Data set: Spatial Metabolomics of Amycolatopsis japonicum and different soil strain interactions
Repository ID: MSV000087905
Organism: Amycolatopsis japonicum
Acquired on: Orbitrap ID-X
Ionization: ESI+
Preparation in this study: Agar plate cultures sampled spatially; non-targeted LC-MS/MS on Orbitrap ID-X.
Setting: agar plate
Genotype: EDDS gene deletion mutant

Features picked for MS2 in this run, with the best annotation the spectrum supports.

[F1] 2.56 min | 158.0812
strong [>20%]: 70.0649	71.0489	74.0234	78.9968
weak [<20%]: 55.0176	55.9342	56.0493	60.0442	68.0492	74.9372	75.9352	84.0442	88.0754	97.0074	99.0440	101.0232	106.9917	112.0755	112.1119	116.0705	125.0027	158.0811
The ion is C7H12NO3+. (p = 1.00)

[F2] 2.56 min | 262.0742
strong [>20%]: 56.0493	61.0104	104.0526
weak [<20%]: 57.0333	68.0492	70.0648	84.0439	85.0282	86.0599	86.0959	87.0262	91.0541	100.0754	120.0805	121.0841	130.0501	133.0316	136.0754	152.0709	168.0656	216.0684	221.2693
The ion is C10H16NO5S+. (p = 0.99).
Candidates for C10H15NO5S [M+H]+, with the chance of each: CSCCC(NC(=O)C1CCC(=O)O1)C(=O)O (in silico) (0.05); CSCCC(NC(=O)C1=COCCO1)C(=O)O (0.05); CSCCC(NC(=O)CCC(=O)C=O)C(=O)O (in silico) (0.04); none of these (0.86)

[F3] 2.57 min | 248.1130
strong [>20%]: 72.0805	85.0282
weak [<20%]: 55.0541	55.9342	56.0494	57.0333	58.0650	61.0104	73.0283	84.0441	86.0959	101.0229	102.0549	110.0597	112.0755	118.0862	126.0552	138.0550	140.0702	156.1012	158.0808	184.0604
C10H18NO6+; most likely C10H17NO6 as [M+H]+. No structure assigned. (p = 0.97)

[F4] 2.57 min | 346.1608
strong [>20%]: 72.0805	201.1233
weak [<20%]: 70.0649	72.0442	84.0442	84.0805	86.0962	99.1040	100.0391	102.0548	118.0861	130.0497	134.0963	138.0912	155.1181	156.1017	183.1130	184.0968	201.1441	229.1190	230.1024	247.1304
C14H24N3O7+; most likely C14H23N3O7 as [M+H]+. No structure assigned. (p = 0.98).
Candidates for C14H23N3O7 [M+H]+, with the chance of each: CC(=O)NCC(=O)NC(CCC(=O)NC(C(=O)O)C(C)C)C(=O)O (in silico) (0.11); none of these (0.89)

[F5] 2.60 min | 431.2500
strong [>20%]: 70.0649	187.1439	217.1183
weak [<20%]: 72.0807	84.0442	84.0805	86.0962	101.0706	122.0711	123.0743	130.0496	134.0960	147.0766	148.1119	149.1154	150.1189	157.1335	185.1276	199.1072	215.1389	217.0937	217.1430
C19H35N4O7+; most likely C19H34N4O7 as [M+H]+. No structure assigned. Likely class: Polypeptides. (p = 0.97).
Candidates for C19H34N4O7 [M+H]+, with the chance of each: CCC(C)C(N)C(=O)NC(C(=O)N1CCCC1C(=O)NC(C(=O)O)C(C)O)C(C)O (in silico) (0.20); none of these (0.80)

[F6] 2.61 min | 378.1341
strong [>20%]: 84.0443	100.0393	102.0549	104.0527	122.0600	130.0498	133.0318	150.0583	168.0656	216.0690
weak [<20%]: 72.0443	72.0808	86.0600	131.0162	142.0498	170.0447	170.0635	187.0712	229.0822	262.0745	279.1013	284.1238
C14H24N3O7S+; most likely C14H23N3O7S as [M+H]+. No structure assigned. Likely class: Carboxylic acids and derivatives. (p = 0.98).
Candidates for C14H23N3O7S [M+H]+, with the chance of each: CSCCC(NC(=O)CCC(NC(=O)CNC(C)=O)C(=O)O)C(=O)O (in silico) (0.19); none of these (0.81)

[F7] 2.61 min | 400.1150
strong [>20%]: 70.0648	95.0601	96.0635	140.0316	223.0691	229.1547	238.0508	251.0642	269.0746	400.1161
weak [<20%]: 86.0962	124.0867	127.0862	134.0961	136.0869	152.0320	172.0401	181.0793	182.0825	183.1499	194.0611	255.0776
C14H23N3NaO7S+; most likely C14H23N3O7S as [M+Na]+. No structure assigned. Likely class: Carboxylic acids and derivatives. Another ion of the same compound would help confirm this. (p = 0.91)

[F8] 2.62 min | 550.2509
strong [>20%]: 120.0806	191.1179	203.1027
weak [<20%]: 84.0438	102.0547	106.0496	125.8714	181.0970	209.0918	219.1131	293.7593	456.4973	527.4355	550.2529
The ion is C25H36N5O9+. Likely class: Polypeptides. (p = 1.00)

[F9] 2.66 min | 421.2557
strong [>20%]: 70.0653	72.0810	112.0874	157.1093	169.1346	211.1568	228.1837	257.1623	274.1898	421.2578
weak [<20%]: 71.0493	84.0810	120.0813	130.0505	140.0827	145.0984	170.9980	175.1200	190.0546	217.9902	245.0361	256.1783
C20H33N6O4+; most likely C20H32N6O4 as [M+H]+. No structure assigned. Likely class: Polypeptides. (p = 0.96).
Candidates for C20H32N6O4 [M+H]+, with the chance of each: Arg-Val-Phe, CC(C)C(NC(=O)C(N)CCCN=C(N)N)C(=O)NC(Cc1ccccc1)C(=O)O (0.49); none of these (0.51)

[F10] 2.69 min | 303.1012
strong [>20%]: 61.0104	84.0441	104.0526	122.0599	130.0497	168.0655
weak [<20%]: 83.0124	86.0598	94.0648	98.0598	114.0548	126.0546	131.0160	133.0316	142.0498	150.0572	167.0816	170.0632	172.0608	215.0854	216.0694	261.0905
The ion is C12H19N2O5S+. Likely class: Carboxylic acids and derivatives. (p = 0.96)

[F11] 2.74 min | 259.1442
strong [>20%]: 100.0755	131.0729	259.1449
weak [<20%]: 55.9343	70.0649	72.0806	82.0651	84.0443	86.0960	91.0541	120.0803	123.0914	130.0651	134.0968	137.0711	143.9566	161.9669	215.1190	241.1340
The ion is C15H19N2O2+. (p = 0.99)

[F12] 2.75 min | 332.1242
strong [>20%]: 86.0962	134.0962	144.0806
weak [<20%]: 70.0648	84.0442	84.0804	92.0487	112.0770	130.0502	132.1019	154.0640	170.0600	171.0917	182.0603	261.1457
Formula C16H17N3O5 ([M+H]+), rings plus double bonds: 10. No structure assigned.

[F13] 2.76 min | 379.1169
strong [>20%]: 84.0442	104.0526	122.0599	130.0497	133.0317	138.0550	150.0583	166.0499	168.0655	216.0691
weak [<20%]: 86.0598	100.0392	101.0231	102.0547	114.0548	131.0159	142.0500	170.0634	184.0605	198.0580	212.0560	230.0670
C14H23N2O8S+; most likely C14H22N2O8S as [M+H]+. No structure assigned. Likely class: Carboxylic acids and derivatives. (p = 0.99).
Candidates for C14H22N2O8S [M+H]+, with the chance of each: CSCCC(NC(=O)CCC(NC(=O)CCC(=O)O)C(=O)O)C(=O)O (in silico) (0.21); none of these (0.79)

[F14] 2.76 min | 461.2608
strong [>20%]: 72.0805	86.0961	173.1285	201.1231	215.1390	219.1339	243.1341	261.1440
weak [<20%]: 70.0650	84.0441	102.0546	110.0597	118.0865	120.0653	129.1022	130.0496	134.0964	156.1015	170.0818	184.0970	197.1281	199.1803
C20H37N4O8+; most likely C20H36N4O8 as [M+H]+. No structure assigned. (p = 0.96)

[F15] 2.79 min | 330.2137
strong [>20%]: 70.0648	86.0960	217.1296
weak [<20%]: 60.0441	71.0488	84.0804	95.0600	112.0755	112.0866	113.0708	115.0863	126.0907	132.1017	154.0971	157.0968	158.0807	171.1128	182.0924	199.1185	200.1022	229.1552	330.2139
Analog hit: isoleucylarginine | CCC(C)C(N)C(=O)NC(CCCN=C(N)N)C(=O)O | [M+H]+ | delta +42.0106 | +C2H2O. That gives C14H27N5O4 ([M+H]+). The link is tentative.

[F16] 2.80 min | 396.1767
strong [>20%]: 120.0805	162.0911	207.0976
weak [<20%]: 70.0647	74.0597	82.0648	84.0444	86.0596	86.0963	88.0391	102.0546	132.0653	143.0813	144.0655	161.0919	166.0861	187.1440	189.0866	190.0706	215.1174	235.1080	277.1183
C18H26N3O7+; most likely C18H25N3O7 as [M+H]+. No structure assigned. Likely class: Carboxylic acids and derivatives. (p = 0.98)

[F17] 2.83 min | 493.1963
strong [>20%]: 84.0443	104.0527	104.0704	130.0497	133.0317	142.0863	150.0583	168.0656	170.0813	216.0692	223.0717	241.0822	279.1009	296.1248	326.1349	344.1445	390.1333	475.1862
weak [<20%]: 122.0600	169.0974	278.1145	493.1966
C19H33N4O9S+; most likely C19H32N4O9S as [M+H]+. No structure assigned. Likely class: Carboxylic acids and derivatives. (p = 0.93)

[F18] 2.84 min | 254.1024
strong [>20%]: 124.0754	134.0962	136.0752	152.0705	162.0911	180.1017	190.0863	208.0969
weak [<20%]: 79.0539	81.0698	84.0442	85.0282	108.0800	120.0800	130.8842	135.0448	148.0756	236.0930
The ion is C12H16NO5+. (p = 1.00)

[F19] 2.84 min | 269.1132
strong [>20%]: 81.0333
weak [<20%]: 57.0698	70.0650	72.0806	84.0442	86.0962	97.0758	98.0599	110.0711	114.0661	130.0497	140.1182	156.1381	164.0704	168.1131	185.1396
C12H17N2O5+; most likely C12H16N2O5 as [M+H]+. No structure assigned. Likely class: Carboxylic acids and derivatives. (p = 1.00).
Candidates for C12H16N2O5 [M+H]+, with the chance of each: CC(=O)NC(CCC(=O)NCc1ccco1)C(=O)O (in silico) (0.20); none of these (0.80)

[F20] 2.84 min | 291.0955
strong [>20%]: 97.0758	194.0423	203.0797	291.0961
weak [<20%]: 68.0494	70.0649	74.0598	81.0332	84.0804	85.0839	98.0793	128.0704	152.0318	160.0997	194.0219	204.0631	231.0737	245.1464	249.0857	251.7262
C12H16N2NaO5+; most likely C12H16N2O5 as [M+Na]+. No structure assigned. Likely class: Carboxylic acids and derivatives. Another ion of the same compound would help confirm this. (p = 0.93)

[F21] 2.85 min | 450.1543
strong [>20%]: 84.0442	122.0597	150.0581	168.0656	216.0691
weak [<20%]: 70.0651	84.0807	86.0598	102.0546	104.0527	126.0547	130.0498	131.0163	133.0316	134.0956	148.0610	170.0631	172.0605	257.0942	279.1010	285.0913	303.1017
C17H28N3O9S+; most likely C17H27N3O9S as [M+H]+. No structure assigned. (p = 0.94).
Candidates for C17H27N3O9S [M+H]+, with the chance of each: CSCCC(NC(=O)CCC(NC(=O)CCC(NC(C)=O)C(=O)O)C(=O)O)C(=O)O (in silico) (0.15); none of these (0.85)

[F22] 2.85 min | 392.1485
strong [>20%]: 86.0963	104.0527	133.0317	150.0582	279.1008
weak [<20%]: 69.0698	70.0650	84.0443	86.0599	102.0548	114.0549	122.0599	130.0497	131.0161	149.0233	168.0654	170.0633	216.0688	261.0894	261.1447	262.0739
C15H26N3O7S+; most likely C15H25N3O7S as [M+H]+. No structure assigned. Likely class: Carboxylic acids and derivatives. (p = 0.95).
Candidates for C15H25N3O7S [M+H]+, with the chance of each: CSCCC(NC(=O)CCC(NC(=O)C(C)NC(C)=O)C(=O)O)C(=O)O (in silico) (0.16); none of these (0.84)

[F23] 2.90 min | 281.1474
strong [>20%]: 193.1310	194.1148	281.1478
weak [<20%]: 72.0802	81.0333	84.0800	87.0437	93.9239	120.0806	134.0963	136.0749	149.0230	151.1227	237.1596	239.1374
C12H22N2NaO4+; most likely C12H22N2O4 as [M+Na]+. No structure assigned. Likely class: Carboxylic acids and derivatives. (p = 0.97).
Candidates for C12H22N2O4 [M+Na]+, with the chance of each: CCCC(=O)NCCCCC(NC(C)=O)C(=O)O (in silico) (0.12); CC(=O)NCCCCCCC(NC(C)=O)C(=O)O (in silico) (0.03); none of these (0.85)

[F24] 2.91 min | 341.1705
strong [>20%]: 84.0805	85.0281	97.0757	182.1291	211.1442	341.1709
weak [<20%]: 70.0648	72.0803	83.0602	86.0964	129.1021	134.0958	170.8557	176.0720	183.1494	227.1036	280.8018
The ion is C16H25N2O6+. Likely class: Carboxylic acids and derivatives. (p = 0.99)

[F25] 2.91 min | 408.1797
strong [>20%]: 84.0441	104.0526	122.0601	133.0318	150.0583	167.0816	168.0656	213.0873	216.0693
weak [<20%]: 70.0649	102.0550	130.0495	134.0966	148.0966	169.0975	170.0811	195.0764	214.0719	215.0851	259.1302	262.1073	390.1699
C16H30N3O7S+; most likely C16H29N3O7S as [M+H]+. No structure assigned. Likely class: Carboxylic acids and derivatives. (p = 0.92)
